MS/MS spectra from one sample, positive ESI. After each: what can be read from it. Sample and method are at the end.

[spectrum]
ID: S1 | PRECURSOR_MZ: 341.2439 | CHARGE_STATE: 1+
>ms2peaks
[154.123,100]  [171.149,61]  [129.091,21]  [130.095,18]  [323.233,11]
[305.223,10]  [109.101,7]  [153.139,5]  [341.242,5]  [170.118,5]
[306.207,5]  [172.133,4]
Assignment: Likely formula C18H32N2O4 ([M+H]+, ion C18H33N2O4+). Retention time: 6.2 min.
Fragment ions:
109.101 C8H13+
129.091 C7H13O2+
153.139 C9H17N2+
154.123 C9H16NO+
170.118 C9H16NO2+
171.149 C9H19N2O+
172.133 C9H18NO2+
305.223 C18H29N2O2+ loss of 2 H2O
306.207 C18H28NO3+ loss of H2O + NH3
323.233 C18H31N2O3+ loss of H2O
341.242 C18H33N2O4+ (precursor)

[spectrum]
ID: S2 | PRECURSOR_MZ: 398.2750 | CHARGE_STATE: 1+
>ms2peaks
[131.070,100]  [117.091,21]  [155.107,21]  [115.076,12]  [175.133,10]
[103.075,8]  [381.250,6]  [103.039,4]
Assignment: Likely formula C18H36O8 ([M+NH4]+, ion C18H40NO8+). Retention time: 6.1 min.
Possible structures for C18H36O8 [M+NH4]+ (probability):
CC(O)COC(C)COC(C)COC(C)COC(C)COC(C)C(=O)O (in silico): 0.14
CC(O)COC(C)COC(C)COC(C)C(=O)OC(C)COC(C)CO: 0.05
none of these: 0.81
Fragment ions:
103.039 C4H7O3+
103.075 C5H11O2+
115.076 C6H11O2+
117.091 C6H13O2+
131.070 C6H11O3+
155.107 C9H15O2+
175.133 C9H19O3+
381.250 C18H37O8+ loss of NH3

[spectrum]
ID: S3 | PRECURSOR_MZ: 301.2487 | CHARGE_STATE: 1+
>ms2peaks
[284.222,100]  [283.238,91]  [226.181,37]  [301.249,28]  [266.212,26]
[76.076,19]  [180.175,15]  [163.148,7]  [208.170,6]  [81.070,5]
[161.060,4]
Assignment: Likely formula C16H32N2O3 ([M+H]+, ion C16H33N2O3+). Retention time: 6.1 min.
Fragment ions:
76.076 C3H10NO+
81.070 C6H9+
163.148 C12H19+
180.175 C12H22N+
208.170 C13H22NO+ loss of C3H11NO2
226.181 C13H24NO2+ loss of C3H9NO
266.212 C16H28NO2+ loss of H2O + NH3
283.238 C16H31N2O2+ loss of H2O
284.222 C16H30NO3+ loss of NH3
301.249 C16H33N2O3+ (precursor)

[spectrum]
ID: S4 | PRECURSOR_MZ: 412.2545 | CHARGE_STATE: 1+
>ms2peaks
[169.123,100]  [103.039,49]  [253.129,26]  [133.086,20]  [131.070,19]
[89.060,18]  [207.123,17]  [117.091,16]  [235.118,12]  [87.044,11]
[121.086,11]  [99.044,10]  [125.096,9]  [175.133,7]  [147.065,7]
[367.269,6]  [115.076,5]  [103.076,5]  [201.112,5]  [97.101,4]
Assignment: Likely formula C18H34O9 ([M+NH4]+, ion C18H38NO9+). Retention time: 6.2 min.
Fragment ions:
87.044 C4H7O2+
89.060 C4H9O2+
97.101 C7H13+
99.044 C5H7O2+
103.039 C4H7O3+
103.076 C5H11O2+
115.076 C6H11O2+
117.091 C6H13O2+
121.086 C5H13O3+
125.096 C8H13O+
131.070 C6H11O3+
133.086 C6H13O3+
147.065 C6H11O4+
169.123 C10H17O2+
175.133 C9H19O3+
201.112 C10H17O4+
207.123 C9H19O5+
235.118 C10H19O6+
253.129 C10H21O7+

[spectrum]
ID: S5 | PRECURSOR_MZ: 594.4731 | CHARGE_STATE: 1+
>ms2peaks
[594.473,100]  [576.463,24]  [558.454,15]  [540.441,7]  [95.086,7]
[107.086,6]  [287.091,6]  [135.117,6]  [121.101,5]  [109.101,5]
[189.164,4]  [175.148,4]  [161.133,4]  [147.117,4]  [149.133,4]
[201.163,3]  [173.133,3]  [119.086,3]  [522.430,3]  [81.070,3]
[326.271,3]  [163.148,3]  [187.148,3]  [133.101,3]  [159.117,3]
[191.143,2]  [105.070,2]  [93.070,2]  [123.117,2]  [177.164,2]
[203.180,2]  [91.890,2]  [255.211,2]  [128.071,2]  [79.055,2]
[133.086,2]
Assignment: Likely formula C35H63NO6 ([M+H]+, ion C35H64NO6+). Retention time: 6.1 min.
Fragment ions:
79.055 C6H7+
81.070 C6H9+
93.070 C7H9+
95.086 C7H11+
105.070 C8H9+
107.086 C8H11+
109.101 C8H13+
119.086 C9H11+
121.101 C9H13+
123.117 C9H15+
128.071 C6H10NO2+
133.101 C10H13+
135.117 C10H15+
147.117 C11H15+
149.133 C11H17+
159.117 C12H15+
161.133 C12H17+
163.148 C12H19+
173.133 C13H17+
175.148 C13H19+
177.164 C13H21+
187.148 C14H19+
189.164 C14H21+
191.143 C13H19O+
201.163 C15H21+
203.180 C15H23+
255.211 C19H27+
522.430 C35H56NO2+ loss of H8O4
540.441 C35H58NO3+ loss of 3 H2O
558.454 C35H60NO4+ loss of 2 H2O
576.463 C35H62NO5+ loss of H2O
594.473 C35H64NO6+ (precursor)

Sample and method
Source given for the study: Ocean Environmental Samples
Mass spectrometer: Q Exactive
Study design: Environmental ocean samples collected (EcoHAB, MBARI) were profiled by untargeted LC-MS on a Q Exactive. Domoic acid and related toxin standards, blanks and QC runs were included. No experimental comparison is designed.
This injection: method: Q Exactive
Study: 220420 EcoHABMBARI0421 EnvMetabOrbi
Tags: Ocean
